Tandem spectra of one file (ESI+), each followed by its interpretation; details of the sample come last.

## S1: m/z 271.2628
55.0549|13[C4H7+] 56.9656|5 57.0706|42[C4H9+] 59.0498|4[C3H7O+] 67.0548|8[C5H7+]
69.0704|20[C5H9+] 71.0495|6[C4H7O+] 71.0861|18[C5H11+] 79.0547|5[C6H7+] 81.0703|14[C6H9+]
83.0859|13[C6H11+] 84.9601|21 85.1014|7[C6H13+] 93.0701|6[C7H9+] 95.0858|12[C7H11+]
97.1013|9[C7H13+] 103.0756|15[C5H11O2+] 109.1011|6[C8H13+] 117.0910|9[C6H13O2+] 127.0390|4
135.1167|4[C10H15+] 174.9002|6 192.9106|12 210.9207|4 219.0177|6
248.8998|10 266.9097|4 271.2626|100[C17H35O2+ precursor]
-> Likely formula C17H34O2 ([M+H]+, ion C17H35O2+). Confidence 0.97. Retention time: 6.7 min.

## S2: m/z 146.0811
53.0393|7[C4H5+ (C2H7NO3 lost)] 55.0185|4[C3H3O+ (C3H9NO2 lost)] 57.0342|4[C3H5O+ (C3H7NO2 lost)] 70.0657|2 71.0497|35[C4H7O+ (C2H5NO2 lost)]
72.0530|2 81.0339|10[C5H5O+ (CH7NO2 lost)] 84.0448|1 85.0288|5[C4H5O2+ (C2H7NO lost)] 86.0606|2
98.0605|2 99.0443|100[C5H7O2+ (CH5NO lost)] 100.0477|7 100.0757|2 121.9663|2
122.0195|6 127.0389|19 128.0422|1 128.0708|2 146.0810|4[C6H12NO3+ precursor]
-> The ion is C6H12NO3+. Confidence 0.94. Retention time: 6.7 min.

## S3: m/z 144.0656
53.0393|7[C4H5+ (C2H5NO3 lost)] 55.0185|4[C3H3O+ (C3H7NO2 lost)] 57.0341|5[C3H5O+ (C3H5NO2 lost)] 69.0341|2 70.0657|3
70.9408|1 71.0496|31[C4H7O+ (C2H3NO2 lost)] 81.0340|9[C5H5O+ (CH5NO2 lost)] 84.9601|2 85.0288|6[C4H5O2+ (C2H5NO lost)]
98.0603|5 98.0967|2 99.0443|100[C5H7O2+ (CH3NO lost)] 100.0477|5 122.0194|6
127.0389|20[C6H7O3+ (NH3 lost)]
-> The ion is C6H10NO3+. Confidence 1.00. Retention time: 6.7 min.
Structure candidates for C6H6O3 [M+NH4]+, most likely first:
  3-hydroxy-5-methylfuran-2-carbaldehyde, Cc1cc(O)c(C=O)o1 (0.08)
  2-methyl-5-methylenefuran-3,4-dione, C=C1OC(C)C(=O)C1=O (0.07)
  none of these (0.85)

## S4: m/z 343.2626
55.0550|10[C4H7+] 67.0548|34[C5H7+] 69.0704|11[C5H9+] 79.0547|25[C6H7+] 81.0704|39[C6H9+]
91.0546|37[C7H7+] 93.0702|33[C7H9+] 95.0858|25[C7H11+] 105.0702|28[C8H9+] 107.0856|22[C8H11+]
109.1013|18[C8H13+] 117.0700|21[C9H9+] 119.0855|30[C9H11+] 121.1013|25[C9H13+] 131.0855|34[C10H11+]
133.1011|26[C10H13+] 135.1163|12[C10H15+] 145.1010|21[C11H13+] 147.1166|17[C11H15+] 159.1168|16[C12H15+]
161.1325|17[C12H17+] 171.1169|12[C13H15+] 173.1327|15[C13H17+] 175.1483|13[C13H19+] 269.2252|10
293.2257|13[C22H29+ (CH6O2 lost)] 311.2368|23[C22H31O+ (CH4O lost)] 343.2623|100[C23H35O2+ precursor]
-> The ion is C23H35O2+. Class: Fatty Acyls. Confidence 1.00. Retention time: 6.7 min.

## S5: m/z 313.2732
55.0549|15[C4H7+] 57.0342|14[C3H5O+] 57.0706|50[C4H9+] 67.0548|21[C5H7+] 69.0704|28[C5H9+]
71.0860|30[C5H11+] 79.0547|9[C6H7+] 81.0703|35[C6H9+] 83.0860|24[C6H11+] 84.9602|21
85.1016|12[C6H13+] 91.0545|100[C7H7+] 92.0580|10 93.0703|9[C7H9+] 95.0858|32[C7H11+]
97.1017|11[C7H13+] 107.0858|5[C8H11+] 109.1013|15[C8H13+] 121.1012|9[C9H13+] 149.0233|36
192.9099|4 248.9003|9 260.9319|12 263.2351|5 271.2627|10[C17H35O2+ (C2H2O lost)]
288.9269|15 294.2304|7 313.2734|64[C19H37O3+ precursor]
-> The ion is C19H37O3+. Confidence 1.00. Retention time: 6.8 min.

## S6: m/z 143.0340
53.0393|6[C4H5+ (C2H2O4 lost)] 55.0185|5[C3H3O+ (C3H4O3 lost)] 55.0550|1 56.9429|11 57.0342|4[C3H5O+ (C3H2O3 lost)]
69.0340|2 70.0657|6 71.0497|30[C4H7O+ (C2O3 lost)] 72.9376|10 74.9532|1
81.0339|9[C5H5O+ (CH2O3 lost)] 84.0448|2 84.9601|4 85.0288|5[C4H5O2+ (C2H2O2 lost)] 90.9481|4
97.0290|1 98.0603|10 98.0967|3 99.0443|100[C5H7O2+ (CO2 lost)] 101.0235|2
113.9637|22 120.0237|2 121.9661|2 122.0193|6 125.0234|1
127.0389|22 131.9742|4 143.0337|41[C6H7O4+ precursor]
-> The ion is C6H7O4+. Confidence 0.98. Retention time: 6.8 min.

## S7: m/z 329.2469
57.0705|14[C4H9+] 67.0548|30[C5H7+] 69.0705|10[C5H9+] 71.0860|9[C5H11+] 79.0547|21[C6H7+]
81.0704|33[C6H9+] 91.0545|26[C7H7+] 93.0702|32[C7H9+] 95.0858|27[C7H11+] 105.0701|21[C8H9+]
107.0857|19[C8H11+] 109.1014|20[C8H13+] 117.0699|15[C9H9+] 119.0856|23[C9H11+] 121.1011|19[C9H13+]
123.1171|8[C9H15+] 131.0854|21[C10H11+] 133.1012|19[C10H13+] 135.1168|12[C10H15+] 145.1010|17[C11H13+]
147.1168|14[C11H15+] 159.1168|11[C12H15+] 161.1325|12[C12H17+] 163.1476|8[C12H19+] 173.1321|9[C13H17+]
175.1479|9[C13H19+] 311.2359|11[C22H31O+ (H2O lost)] 329.2466|100[C22H33O2+ precursor]
-> The ion is C22H33O2+. Confidence 1.00. Retention time: 6.8 min.

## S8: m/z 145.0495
53.0392|7[C4H5+ (C2H4O4 lost)] 55.0185|5[C3H3O+ (C3H6O3 lost)] 57.0342|4[C3H5O+ (C3H4O3 lost)] 70.0657|3 71.0497|34[C4H7O+ (C2H2O3 lost)]
72.0529|2 81.0339|9[C5H5O+ (CH2O2 + H2O lost)] 84.0447|2 84.9600|3 85.0289|6[C4H5O2+ (C2H4O2 lost)]
98.0602|6 98.0966|1 99.0443|100[C5H7O2+ (CH2O2 lost)] 100.0476|6 100.0756|1
121.9663|3 122.0192|5 127.0389|20[C6H7O3+ (H2O lost)] 128.0421|2 143.0339|4
145.0494|14[C6H9O4+ precursor]
-> The ion is C6H9O4+. Confidence 1.00. Retention time: 6.8 min.

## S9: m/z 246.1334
56.9654|7 67.0548|15[C5H7+] 79.0547|12[C6H7+] 81.0703|14[C6H9+] 84.0812|34[C5H10N+]
84.9600|9 91.0545|19[C7H7+] 93.0702|16[C7H9+] 95.0859|14[C7H11+] 98.0967|16[C6H12N+]
105.0701|11[C8H9+] 107.0857|10[C8H11+] 113.0347|22 119.0855|12[C9H11+] 121.1012|12[C9H13+]
133.1012|11[C10H13+] 135.1168|9[C10H15+] 142.0320|7 147.1166|8 149.1321|7
156.1015|12[C8H14NO2+ (C3H6O3 lost)] 158.9962|9 177.0069|9 189.0070|8 201.0069|11
228.1225|40[C11H18NO4+ (H2O lost)] 230.1382|25 246.1330|100[C11H20NO5+ precursor]
-> Tentative composition C11H20NO5+. This ion alone may not settle the call. Confidence 0.86. Retention time: 6.8 min.

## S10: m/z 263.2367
55.0549|16[C4H7+] 57.0706|18[C4H9+] 67.0548|61[C5H7+] 69.0704|25[C5H9+] 79.0547|24[C6H7+]
81.0703|83[C6H9+] 83.0860|15[C6H11+] 91.0546|24[C7H7+] 93.0702|30[C7H9+] 95.0858|71[C7H11+]
97.0650|8[C6H9O+] 97.1015|8[C7H13+] 105.0700|21[C8H9+] 107.0857|17[C8H11+] 109.1013|39[C8H13+]
119.0856|19[C9H11+] 121.1011|25[C9H13+] 123.1168|18[C9H15+] 133.1010|20[C10H13+] 135.1167|18[C10H15+]
147.1166|14[C11H15+] 149.1322|13[C11H17+] 161.1321|12[C12H17+] 163.1479|11[C12H19+] 198.9685|10
245.2258|54[C18H29+ (H2O lost)] 246.2290|10 263.2362|100[C18H31O+ precursor]
-> The ion is C18H31O+. Confidence 1.00. Retention time: 6.8 min.

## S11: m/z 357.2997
55.0550|50[C4H7+] 57.0342|12[C3H5O+] 57.0705|82[C4H9+] 67.0548|80[C5H7+] 69.0704|56[C5H9+]
70.0109|45 71.0861|51[C5H11+] 72.0813|44 79.0548|37[C6H7+] 81.0704|87[C6H9+]
83.0859|47[C6H11+] 85.1015|30[C6H13+] 91.0545|11[C7H7+] 93.0701|38[C7H9+] 95.0859|100[C7H11+]
97.1016|43[C7H13+] 105.0699|11[C8H9+] 107.0856|29[C8H11+] 109.1016|64[C8H13+] 111.1170|13[C8H15+]
121.1012|37[C9H13+] 123.1169|11[C9H15+] 135.1166|31[C10H15+] 149.1322|14[C11H17+] 247.2410|28
265.2521|42[C18H33O+ (C3H8O3 lost)] 339.2877|14 341.3040|41
-> [M+H]+ of MG 18:1, C21H40O4. Confidence 0.94. Retention time: 6.8 min.

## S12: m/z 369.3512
55.0549|11[C4H7+] 57.0706|15[C4H9+] 67.0548|27[C5H7+] 69.0704|19[C5H9+] 71.0860|11[C5H11+]
79.0548|15[C6H7+] 81.0703|46[C6H9+] 83.0859|19[C6H11+] 91.0545|11[C7H7+] 93.0702|21[C7H9+]
95.0858|48[C7H11+] 97.1015|13[C7H13+] 105.0701|24[C8H9+] 107.0857|22[C8H11+] 109.1013|39[C8H13+]
119.0856|21[C9H11+] 121.1013|19[C9H13+] 123.1168|14[C9H15+] 133.1012|19[C10H13+] 135.1168|29[C10H15+]
147.1167|49[C11H15+] 149.1324|14[C11H17+] 161.1322|44[C12H17+] 175.1481|15[C13H19+] 203.1794|8[C15H23+]
215.1796|10[C16H23+] 243.2101|9[C18H27+] 369.3505|100[C27H45+ precursor]
-> The ion is C27H45+. Class: Steroids and steroid derivatives. Confidence 1.00. Retention time: 6.9 min.

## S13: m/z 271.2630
55.0549|13[C4H7+] 56.9655|3 57.0706|36[C4H9+] 59.0499|4[C3H7O+] 67.0548|6[C5H7+]
69.0704|17[C5H9+] 71.0496|3[C4H7O+] 71.0861|17[C5H11+] 73.0654|4[C4H9O+] 79.0547|3[C6H7+]
81.0703|10[C6H9+] 83.0859|11[C6H11+] 84.9601|9 85.1015|8[C6H13+] 89.0600|5
93.0700|4[C7H9+] 95.0858|9[C7H11+] 97.0651|4[C6H9O+] 97.1015|8[C7H13+] 103.0756|17[C5H11O2+]
109.1015|4[C8H13+] 117.0912|10[C6H13O2+] 121.1012|4[C9H13+] 135.1168|4[C10H15+] 192.9105|4
219.0167|5 248.9003|4 271.2626|100[C17H35O2+ precursor]
-> Likely formula C17H34O2 ([M+H]+, ion C17H35O2+). Confidence 0.96. Retention time: 6.9 min.
Structure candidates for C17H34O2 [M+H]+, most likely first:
  Methyl hexadecanoate, CCCCCCCCCCCCCCCC(=O)OC (0.19)
  none of these (0.81)

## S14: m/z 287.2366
57.0706|24[C4H9+] 67.0548|14[C5H7+] 69.0341|13[C4H5O+] 69.0705|11[C5H9+] 71.0860|18[C5H11+]
79.0546|10[C6H7+] 81.0702|18[C6H9+] 91.0545|22[C7H7+] 93.0702|12[C7H9+] 95.0858|16[C7H11+]
105.0701|72[C8H9+] 113.0598|38 117.0700|20[C9H9+] 119.0855|14[C9H11+] 121.1011|9[C9H13+]
127.0392|13 129.0696|16[C10H9+] 131.0856|33[C10H11+] 133.1012|11[C10H13+] 143.0857|12[C11H11+]
145.1014|12[C11H13+] 157.1007|18[C12H13+] 161.0957|9[C11H13O+] 171.1163|17[C13H15+] 226.8928|10
264.8714|8 269.2259|32[C20H29+ (H2O lost)] 287.2363|100[C20H31O+ precursor]
-> The ion is C20H31O+. Confidence 1.00. Retention time: 6.9 min.

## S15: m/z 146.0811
53.0393|7[C4H5+ (C2H7NO3 lost)] 55.0186|5[C3H3O+ (C3H9NO2 lost)] 57.0342|5[C3H5O+ (C3H7NO2 lost)] 71.0497|31[C4H7O+ (C2H5NO2 lost)] 72.0531|1
81.0339|10[C5H5O+ (CH7NO2 lost)] 85.0287|5[C4H5O2+ (C2H7NO lost)] 86.0604|2 98.0604|2 99.0443|100[C5H7O2+ (CH5NO lost)]
100.0476|7 100.0760|2 101.0237|2 122.0195|4 127.0389|22
128.0421|2 128.0705|2 146.0809|4[C6H12NO3+ precursor]
-> The ion is C6H12NO3+. Confidence 0.94. Retention time: 6.9 min.

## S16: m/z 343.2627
67.0548|28[C5H7+] 79.0547|26[C6H7+] 81.0703|31[C6H9+] 91.0545|32[C7H7+] 93.0702|32[C7H9+]
95.0858|27[C7H11+] 105.0700|27[C8H9+] 107.0857|23[C8H11+] 109.1015|12[C8H13+] 117.0699|19[C9H9+]
119.0855|29[C9H11+] 121.1013|17[C9H13+] 131.0854|27[C10H11+] 133.1013|20[C10H13+] 135.1168|17[C10H15+]
145.1011|20[C11H13+] 147.1167|18[C11H15+] 159.1166|16[C12H15+] 161.1323|14[C12H17+] 173.1322|14[C13H17+]
175.1478|12[C13H19+] 187.1479|13[C14H19+] 201.1635|10[C15H21+] 215.1785|10 269.2259|10[C20H29+ (C3H6O2 lost)]
293.2255|12[C22H29+ (CH6O2 lost)] 311.2361|22[C22H31O+ (CH4O lost)] 343.2622|100[C23H35O2+ precursor]
-> The ion is C23H35O2+. Confidence 1.00. Retention time: 6.9 min.

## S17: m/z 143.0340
53.0393|6[C4H5+ (C2H2O4 lost)] 55.0185|5[C3H3O+ (C3H4O3 lost)] 55.0549|1 56.9429|13 57.0342|5[C3H5O+ (C3H2O3 lost)]
69.0340|3 70.0657|6 71.0496|33[C4H7O+ (C2O3 lost)] 72.9376|11 81.0339|10[C5H5O+ (CH2O3 lost)]
84.0448|2 84.9601|5 85.0288|6[C4H5O2+ (C2H2O2 lost)] 90.9480|5 97.0288|1
98.0603|11 98.0966|3 99.0443|100[C5H7O2+ (CO2 lost)] 101.0236|2 113.9637|25
116.9722|1 120.0237|1 121.9661|2 122.0192|5 125.0231|2
127.0388|23 131.9742|5 143.0337|46[C6H7O4+ precursor]
-> The ion is C6H7O4+. Confidence 0.98. Retention time: 6.9 min.

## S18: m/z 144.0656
53.0393|7[C4H5+ (C2H5NO3 lost)] 55.0185|5[C3H3O+ (C3H7NO2 lost)] 57.0342|5[C3H5O+ (C3H5NO2 lost)] 69.0340|2 70.0656|4
71.0497|34[C4H7O+ (C2H3NO2 lost)] 81.0339|10[C5H5O+ (CH5NO2 lost)] 84.0447|2 84.9603|3 85.0288|6[C4H5O2+ (C2H5NO lost)]
98.0603|8 98.0966|2 99.0443|100[C5H7O2+ (CH3NO lost)] 100.0476|4 101.0237|2
121.9663|1 122.0192|4 127.0389|21[C6H7O3+ (NH3 lost)] 144.0655|2[C6H10NO3+ precursor]
-> The ion is C6H10NO3+. Confidence 1.00. Retention time: 6.9 min.
Structure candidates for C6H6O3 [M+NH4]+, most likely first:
  3-hydroxy-5-methylfuran-2-carbaldehyde, Cc1cc(O)c(C=O)o1 (0.08)
  2-methyl-5-methylenefuran-3,4-dione, C=C1OC(C)C(=O)C1=O (0.07)
  none of these (0.85)

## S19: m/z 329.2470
55.0548|12[C4H7+] 57.0706|14[C4H9+] 67.0548|33[C5H7+] 69.0706|12[C5H9+] 71.0860|12[C5H11+]
79.0547|23[C6H7+] 81.0703|37[C6H9+] 91.0546|27[C7H7+] 93.0702|35[C7H9+] 95.0858|30[C7H11+]
105.0701|25[C8H9+] 107.0857|24[C8H11+] 109.1012|16[C8H13+] 117.0700|14[C9H9+] 119.0856|25[C9H11+]
121.1012|22[C9H13+] 131.0856|24[C10H11+] 133.1011|19[C10H13+] 135.1167|15[C10H15+] 145.1011|17[C11H13+]
147.1167|15[C11H15+] 159.1171|11[C12H15+] 161.1323|16[C12H17+] 163.1476|10[C12H19+] 175.1481|11[C13H19+]
311.2350|12 313.2723|12 329.2466|100[C22H33O2+ precursor]
-> The ion is C22H33O2+. Confidence 1.00. Retention time: 6.9 min.

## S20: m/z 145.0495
53.0393|8[C4H5+ (C2H4O4 lost)] 55.0185|4 57.0342|5[C3H5O+ (C3H4O3 lost)] 70.0656|3 71.0497|32[C4H7O+ (C2H2O3 lost)]
72.0530|1 72.0813|1 81.0339|11[C5H5O+ (CH2O2 + H2O lost)] 84.0451|2 84.9600|3
85.0289|5[C4H5O2+ (C2H4O2 lost)] 86.0603|1 98.0604|5 98.0969|1 99.0443|100[C5H7O2+ (CH2O2 lost)]
100.0476|6 101.0237|1 121.9660|3 122.0193|5 127.0389|20[C6H7O3+ (H2O lost)]
128.0421|1 128.0700|1 143.0336|2 145.0493|16[C6H9O4+ precursor]
-> The ion is C6H9O4+. Confidence 1.00. Retention time: 7.0 min.

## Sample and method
Sample origin: Mus musculus
Mass spectrometer: Q Exactive Plus
Study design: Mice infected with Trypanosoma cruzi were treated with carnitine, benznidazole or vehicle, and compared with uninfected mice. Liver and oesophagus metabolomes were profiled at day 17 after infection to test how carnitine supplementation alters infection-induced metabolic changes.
Strain: C3H/HeJ
Time: 17 days after infection
Method: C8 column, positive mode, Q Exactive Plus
Treatment: infected, benznidazole
Material: liver
Health: acute Chagas disease
Study: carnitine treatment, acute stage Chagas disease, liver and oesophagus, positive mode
